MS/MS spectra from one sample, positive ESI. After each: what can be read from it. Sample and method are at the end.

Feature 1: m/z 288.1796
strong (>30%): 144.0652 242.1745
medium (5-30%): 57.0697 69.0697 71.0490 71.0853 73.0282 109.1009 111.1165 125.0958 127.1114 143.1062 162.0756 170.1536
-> Likely formula C14H25NO5 ([M+H]+, ion C14H26NO5+). It comes off at 7.7 min.
Peak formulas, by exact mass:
  242.1745 C13H24NO3+
  170.1536 C10H20NO+
  162.0756 C6H12NO4+
  144.0652 C6H10NO3+
  143.1062 C8H15O2+
  127.1114 C8H15O+
  125.0958 C8H13O+
  111.1165 C8H15+
  109.1009 C8H13+
  73.0282 C3H5O2+
  71.0853 C5H11+
  71.0490 C4H7O+
  69.0697 C5H9+
  57.0697 C4H9+

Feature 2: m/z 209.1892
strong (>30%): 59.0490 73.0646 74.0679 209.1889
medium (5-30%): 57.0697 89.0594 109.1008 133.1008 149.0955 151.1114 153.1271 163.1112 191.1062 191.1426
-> Likely formula C14H24O ([M+H]+, ion C14H25O+). It comes off at 7.7 min.
Peak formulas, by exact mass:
  209.1889 C14H25O+ (precursor)
  153.1271 C10H17O+
  151.1114 C10H15O+
  109.1008 C8H13+
  73.0646 C4H9O+
  59.0490 C3H7O+
  57.0697 C4H9+

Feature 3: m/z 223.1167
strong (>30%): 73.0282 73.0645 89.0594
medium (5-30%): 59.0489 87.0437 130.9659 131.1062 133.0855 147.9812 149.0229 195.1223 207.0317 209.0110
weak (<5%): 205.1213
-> Likely formula C9H18O6 ([M+H]+, ion C9H19O6+). It comes off at 7.7 min.
Ranked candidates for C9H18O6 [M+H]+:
  2-[2-[2-(2-hydroxyethoxy)ethoxy]ethoxy]ethyl formate, O=COCCOCCOCCOCCO, p=50%
  something else, p=50%
Peak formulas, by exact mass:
  195.1223 C8H19O5+
  133.0855 C6H13O3+
  131.1062 C7H15O2+
  89.0594 C4H9O2+
  87.0437 C4H7O2+
  73.0645 C4H9O+
  73.0282 C3H5O2+
  59.0489 C3H7O+

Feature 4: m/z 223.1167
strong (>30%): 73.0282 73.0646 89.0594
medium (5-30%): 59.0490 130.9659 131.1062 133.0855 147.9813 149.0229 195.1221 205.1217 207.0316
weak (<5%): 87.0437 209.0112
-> Likely formula C9H18O6 ([M+H]+, ion C9H19O6+). It comes off at 7.7 min.
Ranked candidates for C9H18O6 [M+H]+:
  2-[2-[2-(2-hydroxyethoxy)ethoxy]ethoxy]ethyl formate, O=COCCOCCOCCOCCO, p=50%
  something else, p=50%
Peak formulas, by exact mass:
  195.1221 C8H19O5+
  133.0855 C6H13O3+
  131.1062 C7H15O2+
  89.0594 C4H9O2+
  87.0437 C4H7O2+
  73.0646 C4H9O+
  73.0282 C3H5O2+
  59.0490 C3H7O+

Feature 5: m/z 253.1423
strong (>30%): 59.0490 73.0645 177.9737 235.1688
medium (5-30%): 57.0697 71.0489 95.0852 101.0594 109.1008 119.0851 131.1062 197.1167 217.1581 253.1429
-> Likely formula C14H20O4 ([M+H]+, ion C14H21O4+). It comes off at 7.7 min.
Peak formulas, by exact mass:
  253.1429 C14H21O4+ (precursor)
  197.1167 C11H17O3+
  131.1062 C7H15O2+
  119.0851 C9H11+
  109.1008 C8H13+
  101.0594 C5H9O2+
  95.0852 C7H11+
  73.0645 C4H9O+
  71.0489 C4H7O+
  59.0490 C3H7O+
  57.0697 C4H9+

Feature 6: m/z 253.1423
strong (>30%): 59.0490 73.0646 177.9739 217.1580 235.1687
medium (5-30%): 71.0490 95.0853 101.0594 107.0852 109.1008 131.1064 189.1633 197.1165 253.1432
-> Likely formula C14H20O4 ([M+H]+, ion C14H21O4+). It comes off at 7.7 min.
Peak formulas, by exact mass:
  253.1432 C14H21O4+ (precursor)
  197.1165 C11H17O3+
  131.1064 C7H15O2+
  109.1008 C8H13+
  107.0852 C8H11+
  101.0594 C5H9O2+
  95.0853 C7H11+
  73.0646 C4H9O+
  71.0490 C4H7O+
  59.0490 C3H7O+

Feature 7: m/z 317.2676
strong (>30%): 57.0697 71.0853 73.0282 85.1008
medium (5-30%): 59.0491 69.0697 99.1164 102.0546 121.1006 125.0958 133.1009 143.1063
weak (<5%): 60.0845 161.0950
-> Likely formula C18H36O4 ([M+H]+, ion C18H37O4+). It comes off at 7.7 min.
Peak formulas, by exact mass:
  143.1063 C8H15O2+
  133.1009 C10H13+
  125.0958 C8H13O+
  121.1006 C9H13+
  99.1164 C7H15+
  85.1008 C6H13+
  73.0282 C3H5O2+
  71.0853 C5H11+
  69.0697 C5H9+
  59.0491 C3H7O+
  57.0697 C4H9+

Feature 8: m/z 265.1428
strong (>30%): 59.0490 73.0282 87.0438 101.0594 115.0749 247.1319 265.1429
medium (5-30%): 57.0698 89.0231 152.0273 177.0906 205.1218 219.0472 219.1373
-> Ion formula C15H21O4+; adduct and structure open. It comes off at 7.7 min.
Peak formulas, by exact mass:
  265.1429 C15H21O4+ (precursor)
  247.1319 C15H19O3+
  219.1373 C14H19O2+
  205.1218 C13H17O2+
  177.0906 C11H13O2+
  115.0749 C6H11O2+
  101.0594 C5H9O2+
  89.0231 C3H5O3+
  87.0438 C4H7O2+
  73.0282 C3H5O2+
  59.0490 C3H7O+
  57.0698 C4H9+

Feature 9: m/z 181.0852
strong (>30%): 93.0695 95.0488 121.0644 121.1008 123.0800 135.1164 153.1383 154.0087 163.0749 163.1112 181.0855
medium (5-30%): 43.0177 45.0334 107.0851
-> Likely formula C10H12O3 ([M+H]+, ion C10H13O3+). It comes off at 7.7 min.
Peak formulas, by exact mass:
  181.0855 C10H13O3+ (precursor)
  163.0749 C10H11O2+
  123.0800 C8H11O+
  121.0644 C8H9O+
  107.0851 C8H11+
  95.0488 C6H7O+
  93.0695 C7H9+
  45.0334 C2H5O+
  43.0177 C2H3O+

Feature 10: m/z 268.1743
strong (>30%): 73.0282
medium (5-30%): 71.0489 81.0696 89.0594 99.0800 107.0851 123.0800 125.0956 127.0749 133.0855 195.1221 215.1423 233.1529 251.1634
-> Likely formula C11H22O6 ([M+NH4]+, ion C11H26NO6+). It comes off at 7.7 min.
Peak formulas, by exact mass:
  195.1221 C8H19O5+
  133.0855 C6H13O3+
  127.0749 C7H11O2+
  125.0956 C8H13O+
  123.0800 C8H11O+
  107.0851 C8H11+
  99.0800 C6H11O+
  89.0594 C4H9O2+
  81.0696 C6H9+
  73.0282 C3H5O2+
  71.0489 C4H7O+

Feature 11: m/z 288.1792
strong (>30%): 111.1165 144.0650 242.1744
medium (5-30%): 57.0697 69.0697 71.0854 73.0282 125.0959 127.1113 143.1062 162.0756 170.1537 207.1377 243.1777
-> Likely formula C14H25NO5 ([M+H]+, ion C14H26NO5+). It comes off at 7.7 min.
Peak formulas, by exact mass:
  242.1744 C13H24NO3+
  207.1377 C13H19O2+
  170.1537 C10H20NO+
  162.0756 C6H12NO4+
  144.0650 C6H10NO3+
  143.1062 C8H15O2+
  127.1113 C8H15O+
  125.0959 C8H13O+
  111.1165 C8H15+
  73.0282 C3H5O2+
  71.0854 C5H11+
  69.0697 C5H9+
  57.0697 C4H9+

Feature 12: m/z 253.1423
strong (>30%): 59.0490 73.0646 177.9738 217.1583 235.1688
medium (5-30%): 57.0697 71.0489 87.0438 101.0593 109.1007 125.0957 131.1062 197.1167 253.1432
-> Likely formula C14H20O4 ([M+H]+, ion C14H21O4+). It comes off at 7.7 min.
Peak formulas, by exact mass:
  253.1432 C14H21O4+ (precursor)
  197.1167 C11H17O3+
  131.1062 C7H15O2+
  125.0957 C8H13O+
  109.1007 C8H13+
  101.0593 C5H9O2+
  87.0438 C4H7O2+
  73.0646 C4H9O+
  71.0489 C4H7O+
  59.0490 C3H7O+
  57.0697 C4H9+

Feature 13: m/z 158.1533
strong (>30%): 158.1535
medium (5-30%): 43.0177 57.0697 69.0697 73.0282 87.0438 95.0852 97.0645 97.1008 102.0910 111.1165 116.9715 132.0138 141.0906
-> Likely formula C9H19NO ([M+H]+, ion C9H20NO+). It comes off at 7.7 min.
Peak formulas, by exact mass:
  158.1535 C9H20NO+ (precursor)
  111.1165 C8H15+
  102.0910 C5H12NO+
  97.1008 C7H13+
  95.0852 C7H11+
  69.0697 C5H9+
  57.0697 C4H9+
  43.0177 C2H3O+

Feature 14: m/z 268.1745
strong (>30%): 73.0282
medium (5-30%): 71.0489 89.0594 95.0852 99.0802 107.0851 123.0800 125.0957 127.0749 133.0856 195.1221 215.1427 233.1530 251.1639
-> Likely formula C11H22O6 ([M+NH4]+, ion C11H26NO6+). It comes off at 7.7 min.
Peak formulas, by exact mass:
  195.1221 C8H19O5+
  133.0856 C6H13O3+
  127.0749 C7H11O2+
  125.0957 C8H13O+
  123.0800 C8H11O+
  107.0851 C8H11+
  99.0802 C6H11O+
  95.0852 C7H11+
  89.0594 C4H9O2+
  73.0282 C3H5O2+
  71.0489 C4H7O+

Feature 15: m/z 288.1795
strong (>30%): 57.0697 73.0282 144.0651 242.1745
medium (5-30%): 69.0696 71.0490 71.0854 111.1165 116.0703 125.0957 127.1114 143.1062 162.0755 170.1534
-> Likely formula C14H25NO5 ([M+H]+, ion C14H26NO5+). It comes off at 7.8 min.
Peak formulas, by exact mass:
  242.1745 C13H24NO3+
  170.1534 C10H20NO+
  162.0755 C6H12NO4+
  144.0651 C6H10NO3+
  143.1062 C8H15O2+
  127.1114 C8H15O+
  125.0957 C8H13O+
  116.0703 C5H10NO2+
  111.1165 C8H15+
  73.0282 C3H5O2+
  71.0854 C5H11+
  71.0490 C4H7O+
  69.0696 C5H9+
  57.0697 C4H9+

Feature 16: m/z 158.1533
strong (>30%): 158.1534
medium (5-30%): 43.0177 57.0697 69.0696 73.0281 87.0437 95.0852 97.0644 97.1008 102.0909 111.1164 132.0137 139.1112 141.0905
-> Likely formula C9H19NO ([M+H]+, ion C9H20NO+). It comes off at 7.8 min.
Peak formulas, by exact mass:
  158.1534 C9H20NO+ (precursor)
  111.1164 C8H15+
  102.0909 C5H12NO+
  97.1008 C7H13+
  95.0852 C7H11+
  69.0696 C5H9+
  57.0697 C4H9+
  43.0177 C2H3O+

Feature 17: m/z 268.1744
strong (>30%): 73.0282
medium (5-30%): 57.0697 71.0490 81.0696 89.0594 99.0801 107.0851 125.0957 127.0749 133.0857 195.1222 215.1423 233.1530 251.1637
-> Likely formula C11H22O6 ([M+NH4]+, ion C11H26NO6+). It comes off at 7.8 min.
Peak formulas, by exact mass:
  195.1222 C8H19O5+
  133.0857 C6H13O3+
  127.0749 C7H11O2+
  125.0957 C8H13O+
  107.0851 C8H11+
  99.0801 C6H11O+
  89.0594 C4H9O2+
  81.0696 C6H9+
  73.0282 C3H5O2+
  71.0490 C4H7O+
  57.0697 C4H9+

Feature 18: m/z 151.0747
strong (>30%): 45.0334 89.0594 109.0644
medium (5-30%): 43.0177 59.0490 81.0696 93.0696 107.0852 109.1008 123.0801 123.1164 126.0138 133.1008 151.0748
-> Ion formula C9H11O2+; adduct and structure open. It comes off at 7.8 min.
Peak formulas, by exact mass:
  151.0748 C9H11O2+ (precursor)
  123.0801 C8H11O+
  109.0644 C7H9O+
  107.0852 C8H11+
  93.0696 C7H9+
  81.0696 C6H9+
  59.0490 C3H7O+
  45.0334 C2H5O+
  43.0177 C2H3O+

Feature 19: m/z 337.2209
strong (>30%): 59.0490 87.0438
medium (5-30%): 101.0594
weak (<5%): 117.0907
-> Likely formula C16H32O7 ([M+H]+, ion C16H33O7+). It comes off at 7.8 min.
Peak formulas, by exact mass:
  117.0907 C6H13O2+
  101.0594 C5H9O2+
  87.0438 C4H7O2+
  59.0490 C3H7O+

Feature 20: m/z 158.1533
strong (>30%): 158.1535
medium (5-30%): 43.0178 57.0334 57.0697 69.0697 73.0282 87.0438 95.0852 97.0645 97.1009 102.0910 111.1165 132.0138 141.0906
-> Likely formula C9H19NO ([M+H]+, ion C9H20NO+). It comes off at 7.8 min.
Peak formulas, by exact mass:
  158.1535 C9H20NO+ (precursor)
  111.1165 C8H15+
  102.0910 C5H12NO+
  97.1009 C7H13+
  95.0852 C7H11+
  69.0697 C5H9+
  57.0697 C4H9+
  57.0334 C3H5O+
  43.0178 C2H3O+

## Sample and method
Sample origin: Archangium primigenium
MS platform: Orbitrap Fusion
Method: Orbitrap Fusion
Data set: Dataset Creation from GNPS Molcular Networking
